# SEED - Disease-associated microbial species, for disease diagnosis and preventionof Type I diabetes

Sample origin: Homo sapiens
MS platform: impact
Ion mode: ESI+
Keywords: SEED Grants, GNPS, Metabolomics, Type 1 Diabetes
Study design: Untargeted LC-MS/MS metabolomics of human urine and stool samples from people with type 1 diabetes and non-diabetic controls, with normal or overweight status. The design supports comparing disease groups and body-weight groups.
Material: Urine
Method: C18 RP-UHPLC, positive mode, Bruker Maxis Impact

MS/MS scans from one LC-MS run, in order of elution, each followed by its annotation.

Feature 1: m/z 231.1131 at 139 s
118.0658, 52 = C8H8N+ / 130.0658, 118 = C9H8N+ indolylmethyl (quinolinium) / 143.0735, 492 / 144.0792, 65 / 154.0662, 116 = C11H8N+ loss of C2H7NO2 / 157.0855, 78 / 158.0966, 999 = C11H12N+ loss of C2H3NO2 / 159.0994, 78 / 168.0806, 227 = C12H10N+ loss of CH5NO2 / 214.0888, 72
Call: Putatively Tetrahydroharman-3-carboxylic acid (C13H14N2O2, [M+H]+): CC1NC(C(=O)O)Cc2c1[nH]c1ccccc21. (Alkaloids and derivatives > Harmala alkaloids)

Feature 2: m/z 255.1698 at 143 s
107.0600, 138 = C6H7N2+ / 108.0682, 186 / 191.1537, 489 = C12H19N2+ loss of CH2O2 + H2O / 198.9273, 111 / 219.1486, 999 = C13H19N2O+ loss of 2 H2O / 220.1551, 125 / 234.9512, 810 / 237.1601, 895 = C13H21N2O2+ loss of H2O / 252.9597, 293 / 255.1704, 769 = C13H23N2O3+ precursor
Call: C13H23N2O3+; most likely C13H22N2O3 as [M+H]+. No structure assigned. Confidence 0.97.

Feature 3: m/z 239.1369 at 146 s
105.0341, 139 = C7H5O+ / 107.0603, 375 = C6H7N2+ / 119.0602, 91 = C7H7N2+ / 147.0925, 66 = C9H11N2+ loss of C3H8O3 / 151.1240, 53 = C9H15N2+ loss of C3H4O3 / 175.1232, 999 = C11H15N2+ loss of CH2O2 + H2O / 176.1268, 104 / 221.1283, 573 = C12H17N2O2+ loss of H2O / 236.9476, 59 / 237.1610, 55
Call: C12H19N2O3+; most likely C12H18N2O3 as [M+H]+. No structure assigned. Confidence 0.95.

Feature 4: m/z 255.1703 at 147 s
107.0601, 102 = C6H7N2+ / 108.0686, 192 / 121.0768, 80 = C7H9N2+ / 191.1540, 479 = C12H19N2+ loss of CH2O2 + H2O / 219.1492, 999 = C13H19N2O+ loss of 2 H2O / 220.1514, 134 / 234.9511, 282 / 237.1598, 886 = C13H21N2O2+ loss of H2O / 252.9608, 118 / 255.1707, 704 = C13H23N2O3+ precursor
Call: C13H23N2O3+; most likely C13H22N2O3 as [M+H]+. No structure assigned. Likely class: Hydroxy acids and derivatives. Confidence 0.98.

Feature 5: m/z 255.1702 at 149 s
107.0606, 115 = C6H7N2+ / 108.0686, 222 / 121.0757, 130 = C7H9N2+ / 191.1533, 472 = C12H19N2+ loss of CH2O2 + H2O / 219.1490, 999 = C13H19N2O+ loss of 2 H2O / 220.1531, 154 / 234.9517, 273 / 237.1598, 657 = C13H21N2O2+ loss of H2O / 252.9598, 106 / 255.1702, 635 = C13H23N2O3+ precursor
Call: C13H23N2O3+; most likely C13H22N2O3 as [M+H]+. No structure assigned. Likely class: Hydroxy acids and derivatives. Confidence 0.98.

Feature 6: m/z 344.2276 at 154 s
87.0445, 59 = C4H7O2+ / 89.0600, 999 = C4H9O2+ (piece *CCOCCO) / 90.0636, 57 / 105.0332, 510 = C7H5O+ / 133.0856, 799 = C6H13O3+ (piece *CCOCCOCCO) / 163.0759, 329 = C10H11O2+ / 177.1123, 220 = C8H17O4+ (piece *CCOCCOCCOCCO) / 243.0539, 79 / 261.0625, 75 / 327.1990, 81 = C14H31O8+ loss of NH3
Call: [M+NH4]+ of C14H30O8: heptaethylene glycol, OCCOCCOCCOCCOCCOCCOCCO. Confidence 0.92.
Chance of each structure for C14H30O8 [M+NH4]+: heptaethylene glycol, OCCOCCOCCOCCOCCOCCOCCO 0.92; something else 0.08

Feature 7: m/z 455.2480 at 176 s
87.0446, 735 = C4H7O2+ / 89.0601, 999 = C4H9O2+ / 99.0445, 609 = C5H7O2+ / 111.0449, 626 = C6H7O2+ / 125.0603, 398 = C7H9O2+ / 133.0854, 941 = C6H13O3+ / 155.0690, 566 = C8H11O3+ / 435.2185, 474 / 453.2204, 776 / 455.2433, 314 = C20H39O11+ precursor
Call: The ion is C20H39O11+. Confidence 0.94.

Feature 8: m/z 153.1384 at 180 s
81.0450, 28 / 83.0608, 45 = C4H7N2+ loss of C5H10 / 95.0606, 294 = C5H7N2+ loss of C4H10 / 95.0873, 18 / 96.0682, 999 / 97.0712, 43 / 105.0447, 19 / 109.0758, 310 = C6H9N2+ loss of C3H8 / 110.0819, 25 / 153.1386, 968 = C9H17N2+ precursor
Call: The ion is C9H17N2+. Likely class: Azoles. Confidence 1.00.

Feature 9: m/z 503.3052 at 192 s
87.0443, 62 = C4H7O2+ / 89.0599, 913 = C4H9O2+ (piece *CCOCCO) / 90.0630, 41 / 131.0707, 39 = C6H11O3+ / 133.0856, 999 = C6H13O3+ (piece *CCOCCOCCO) / 134.0889, 80 / 177.1117, 332 = C8H17O4+ (piece *CCOCCOCCOCCO) / 178.1151, 42 / 221.1382, 31 = C10H21O5+ (piece *CCOCCOCCOCCOCCO) / 271.1288, 30
Call: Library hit: undecaethylene glycol; C22H46O12; [M+H]+; OCCOCCOCCOCCOCCOCCOCCOCCOCCOCCOCCO. (Organic oxygen compounds / Organooxygen compounds)

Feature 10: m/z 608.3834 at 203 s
87.0446, 55 = C4H7O2+ / 89.0600, 522 = C4H9O2+ / 133.0856, 999 = C6H13O3+ / 134.0891, 75 / 177.1118, 450 = C8H17O4+ / 221.1378, 100 = C10H21O5+ / 267.1565, 88 / 591.3574, 259 / 592.3602, 78 / 608.3832, 94 = C26H58NO14+ precursor
Call: Level 3: C26H54O14 | [M+NH4]+ | HO-PEG13-OH or isomer | OCCOCCOCCOCCOCCOCCOCCOCCOCCOCCOCCOCCOCCO

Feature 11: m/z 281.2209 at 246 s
151.1223, 31 / 152.1299, 129 / 165.1377, 60 = C10H17N2+ / 166.1438, 17 / 235.2155, 179 = C15H27N2+ loss of CH2O2 / 236.2189, 26 / 263.2103, 999 = C16H27N2O+ loss of H2O / 264.2136, 146 / 265.2159, 15 / 281.2209, 622 = C16H29N2O2+ precursor
Call: C16H29N2O2+; most likely C16H28N2O2 as [M+H]+. No structure assigned. Confidence 0.99.

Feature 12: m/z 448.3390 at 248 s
100.0751, 13 / 128.0699, 130 = C6H10NO2+ / 156.1010, 14 / 161.1319, 21 / 255.2100, 16 / 273.2189, 23 / 322.1659, 47 / 430.3293, 999 = C27H44NO3+ loss of H2O / 431.3332, 325 / 432.3349, 42
Call: The ion is C27H46NO4+. Confidence 1.00.

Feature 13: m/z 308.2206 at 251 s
122.0598, 49 = C7H8NO+ / 123.0666, 27 / 136.0753, 64 = C8H10NO+ / 178.1221, 21 / 179.1293, 110 / 192.1378, 39 = C12H18NO+ / 262.2150, 118 = C17H28NO+ loss of CH2O2 / 290.2101, 681 = C18H28NO2+ loss of H2O / 291.2132, 106 / 308.2206, 999 = C18H30NO3+ precursor
Call: C18H30NO3+; most likely C18H29NO3 as [M+H]+. No structure assigned. Likely class: Pyridines and derivatives. Confidence 1.00.

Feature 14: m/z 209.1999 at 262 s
95.0602, 129 = C5H7N2+ / 105.0335, 116 / 109.0754, 70 = C6H9N2+ / 139.1227, 94 = C8H15N2+ loss of C5H10 / 149.0586, 45 / 152.1299, 553 / 153.1340, 44 / 165.1375, 89 = C10H17N2+ loss of C3H8 / 174.9839, 36 / 209.2000, 999 = C13H25N2+ precursor
Call: C13H25N2+; most likely C13H24N2 as [M+H]+. No structure assigned. Likely class: Azoles. Confidence 0.98.
Chance of each structure for C13H24N2 [M+H]+: 2,5-dipentyl-1H-imidazole, CCCCCc1cnc(CCCCC)[nH]1 0.24; 3,5-dipentyl-1H-pyrazole, CCCCCc1cc(CCCCC)[nH]n1 0.09; 4,5-dipentyl-1H-imidazole, CCCCCc1nc[nH]c1CCCCC 0.08; something else 0.59

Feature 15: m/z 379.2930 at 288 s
147.0798, 483 = C10H11O+ / 161.0957, 262 = C11H13O+ / 163.0754, 257 = C10H11O2+ / 175.0742, 411 = C11H11O2+ / 175.1104, 248 = C12H15O+ / 245.1875, 416 / 255.1718, 264 = C13H23N2O3+ / 273.1824, 401 / 344.2559, 949 = C22H34NO2+ loss of H2O + NH3 / 361.2824, 999 = C22H37N2O2+ loss of H2O
Call: C22H39N2O3+; most likely C22H38N2O3 as [M+H]+. No structure assigned. Confidence 0.77.

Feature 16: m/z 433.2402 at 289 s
97.1007, 217 = C7H13+ / 107.0851, 95 = C8H11+ / 125.0950, 528 = C8H13O+ / 171.0999, 283 = C9H15O3+ / 189.1110, 379 = C9H17O4+ / 227.1260, 999 = C12H19O4+ / 228.1289, 125 / 245.1368, 531 = C12H21O5+ / 397.2182, 111 = C21H33O7+ loss of 2 H2O / 415.2286, 189 = C21H35O8+ loss of H2O
Call: Tentative composition C21H37O9+.

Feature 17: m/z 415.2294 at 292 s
83.0857, 301 = C6H11+ / 97.1011, 693 = C7H13+ / 107.0845, 272 = C8H11+ / 125.0953, 999 = C8H13O+ / 128.1427, 176 / 171.1003, 308 = C9H15O3+ / 189.1113, 410 = C9H17O4+ / 216.1027, 290 / 227.1250, 465 = C12H19O4+ / 415.2305, 332 = C21H35O8+ precursor
Call: The ion is C21H35O8+. Confidence 0.94.

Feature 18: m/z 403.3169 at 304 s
133.1001, 262 = C10H13+ / 135.1156, 247 = C10H15+ / 145.1007, 377 = C11H13+ / 147.1164, 314 = C11H15+ / 159.1174, 310 = C12H15+ / 213.1623, 274 = C16H21+ / 227.1768, 325 = C17H23+ / 385.3081, 999 = C26H41O2+ loss of H2O / 386.3111, 230 / 401.2840, 239
Call: The ion is C26H43O3+. Likely class: Steroids and steroid derivatives. Confidence 0.99.

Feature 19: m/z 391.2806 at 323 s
133.0997, 318 = C10H13+ / 145.0998, 323 = C11H13+ / 147.1158, 623 = C11H15+ / 161.1311, 542 = C12H17+ / 201.1615, 389 = C15H21+ / 215.1771, 466 = C16H23+ / 309.2551, 728 = C23H33+ loss of CH6O4 / 327.2650, 739 = C23H35O+ loss of CH2O2 + H2O / 337.2480, 446 = C24H33O+ loss of 3 H2O / 355.2596, 999 = C24H35O2+ loss of 2 H2O
Call: C24H38O4, seen as [M+H]+. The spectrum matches 12-Ketolithocholic acid, CC(CCC(=O)O)C1CCC2C3CCC4CC(O)CCC4(C)C3CC(=O)C12C (MSI level 2). No standard was run, so an isomer is possible. (Lipids and lipid-like molecules > Steroids and steroid derivatives)

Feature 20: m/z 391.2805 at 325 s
145.1002, 320 = C11H13+ / 147.1154, 448 = C11H15+ / 161.1303, 470 = C12H17+ / 199.1462, 327 = C15H19+ / 201.1607, 346 = C15H21+ / 215.1778, 574 = C16H23+ / 309.2547, 660 = C23H33+ loss of CH6O4 / 327.2653, 783 = C23H35O+ loss of CH2O2 + H2O / 337.2490, 472 = C24H33O+ loss of 3 H2O / 355.2595, 999 = C24H35O2+ loss of 2 H2O
Call: [M+H]+ of 12-Ketolithocholic acid (C24H38O4); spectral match. C12CCC(C(C)CCC(=O)O)C1(C)C(=O)CC1C2CCC2CC(O)CCC21C

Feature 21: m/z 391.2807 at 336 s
145.0999, 567 = C11H13+ / 149.1312, 224 = C11H17+ / 199.1463, 214 = C15H19+ / 201.1619, 173 = C15H21+ / 213.1614, 173 = C16H21+ / 215.1774, 205 = C16H23+ / 309.2549, 999 = C23H33+ loss of CH6O4 / 310.2585, 228 / 337.2496, 232 = C24H33O+ loss of 3 H2O / 355.2601, 520 = C24H35O2+ loss of 2 H2O
Call: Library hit: 12-Ketolithocholic acid; C24H38O4; [M+H]+; CC(CCC(=O)O)C1CCC2C3CCC4CC(O)CCC4(C)C3CC(=O)C12C. Belongs to Lipids and lipid-like molecules / Steroids and steroid derivatives.

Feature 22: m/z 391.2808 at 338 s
145.1000, 574 = C11H13+ / 147.1151, 172 = C11H15+ / 149.1313, 226 = C11H17+ / 199.1463, 231 = C15H19+ / 201.1619, 174 = C15H21+ / 215.1773, 203 = C16H23+ / 309.2548, 999 = C23H33+ loss of CH6O4 / 310.2585, 221 / 337.2494, 229 = C24H33O+ loss of 3 H2O / 355.2599, 566 = C24H35O2+ loss of 2 H2O
Call: Neutral formula C24H38O4 ([M+H]+); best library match 12-Ketolithocholic acid, SMILES CC(CCC(=O)O)C1CCC2C3CCC4CC(O)CCC4(C)C3CC(=O)C12C. Belongs to Steroids and steroid derivatives.

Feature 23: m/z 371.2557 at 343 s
133.0994, 215 = C10H13+ / 145.1002, 513 = C11H13+ / 147.1159, 999 = C11H15+ / 159.1159, 222 = C12H15+ / 199.1468, 341 = C15H19+ / 213.1608, 243 = C16H21+ / 307.2399, 275 = C23H31+ loss of CH2O2 + H2O / 325.2505, 637 = C23H33O+ loss of CH2O2 / 353.1958, 218 / 369.2585, 415
Call: The ion is C24H35O3+. Confidence 1.00.

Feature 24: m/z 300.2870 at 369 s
81.0699, 151 = C6H9+ / 83.0847, 61 = C6H11+ / 95.0844, 152 = C7H11+ / 97.1014, 55 = C7H13+ / 109.0999, 86 = C8H13+ / 252.2665, 400 = C17H34N+ loss of CH4O2 / 264.2672, 376 = C18H34N+ loss of 2 H2O / 265.2691, 77 / 282.2767, 999 = C18H36NO+ loss of H2O / 283.2795, 136
Call: The ion is C18H38NO2+. This ion alone may not settle the call. Confidence 0.92.

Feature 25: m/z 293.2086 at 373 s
81.0336, 117 = C5H5O+ / 95.0488, 520 = C6H7O+ / 95.0846, 117 = C7H11+ / 105.0692, 160 = C8H9+ / 121.1006, 137 = C9H13+ / 131.0845, 116 = C10H11+ / 151.1107, 999 = C10H15O+ / 163.1102, 149 = C11H15O+ / 278.2081, 127 / 293.2074, 216 = C18H29O3+ precursor
Call: The ion is C18H29O3+. Confidence 1.00.

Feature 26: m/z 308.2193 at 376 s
122.0578, 54 = C7H8NO+ / 164.1061, 997 = C10H14NO+ / 165.1100, 78 / 178.1198, 74 / 192.1372, 999 = C12H18NO+ / 193.1402, 109 / 262.2140, 108 = C17H28NO+ loss of CH2O2 / 288.1937, 111 / 290.2101, 146 = C18H28NO2+ loss of H2O / 306.2054, 63
Call: The ion is C18H30NO3+. Confidence 1.00.

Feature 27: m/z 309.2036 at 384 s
123.0426, 163 = C7H7O2+ / 151.1096, 53 = C10H15O+ / 165.0900, 899 = C10H13O2+ / 166.0940, 64 / 179.1049, 274 = C11H15O2+ / 193.1207, 999 = C12H17O2+ / 194.1235, 122 / 245.1863, 43 = C17H25O+ loss of CH2O2 + H2O / 263.1965, 47 = C17H27O2+ loss of CH2O2 / 291.1937, 49 = C18H27O3+ loss of H2O
Call: C18H29O4+; most likely C18H28O4 as [M+H]+. No structure assigned. Confidence 0.95.

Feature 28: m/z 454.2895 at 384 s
98.9820, 66 = H4O4P+ / 155.0086, 155 = C3H8O5P+ / 282.2773, 159 = C18H36NO+ / 283.2803, 39 / 313.2705, 999 = C19H37O3+ / 314.2744, 241 / 315.2752, 42 / 405.1578, 84 / 451.2612, 39 / 451.2973, 54
Call: lysophosphatidylethanolamine; LPE 16:0; C21H44NO7P; [M+H]+. Branching and the place of the chain on the backbone are not determined.

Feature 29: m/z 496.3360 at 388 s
86.0959, 49 = C5H12N+ / 104.1063, 235 = C5H14NO+ / 124.9988, 69 = C2H6O4P+ / 184.0718, 999 = C5H15NO4P+ / 185.0742, 66 / 258.1076, 24 / 313.2714, 55 = C19H37O3+ / 478.3254, 35 / 494.3985, 18 / 496.3355, 196 = C24H51NO7P+ precursor
Call: LPC 16:0, C24H50NO7P, [M+H]+; lysophosphatidylcholine by its class-specific fragments.

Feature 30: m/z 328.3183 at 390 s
81.0699, 179 = C6H9+ / 93.0718, 123 / 95.0858, 151 = C7H11+ / 105.0324, 252 / 149.0589, 277 / 266.2839, 140 = C18H36N+ loss of C2H6O2 / 292.2983, 346 = C20H38N+ loss of 2 H2O / 310.3082, 999 = C20H40NO+ loss of H2O / 311.1884, 220 / 311.3123, 183
Call: The ion is C20H42NO2+. Confidence 0.96.

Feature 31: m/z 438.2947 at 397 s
84.0807, 25 = C5H10N+ / 155.0095, 68 = C3H8O5P+ / 155.0697, 52 / 266.2818, 999 = C18H36N+ / 267.2848, 220 / 284.2930, 204 = C18H38NO+ / 285.2971, 43 / 364.2545, 66 / 420.2866, 47 = C21H43NO5P+ loss of H2O / 438.2970, 111 = C21H45NO6P+ precursor
Call: Tentative: LPE O-16:1 (C21H44NO6P, [M+H]+).

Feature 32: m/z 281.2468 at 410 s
81.0709, 664 = C6H9+ / 83.0863, 471 = C6H11+ / 95.0856, 999 = C7H11+ / 97.1011, 437 = C7H13+ / 105.0690, 465 = C8H9+ / 107.0854, 434 = C8H11+ / 109.1010, 514 = C8H13+ / 119.0848, 434 = C9H11+ / 133.1005, 757 = C10H13+ / 147.1170, 511 = C11H15+
Call: The ion is C18H33O2+. Likely class: Fatty Acyls. Confidence 1.00.
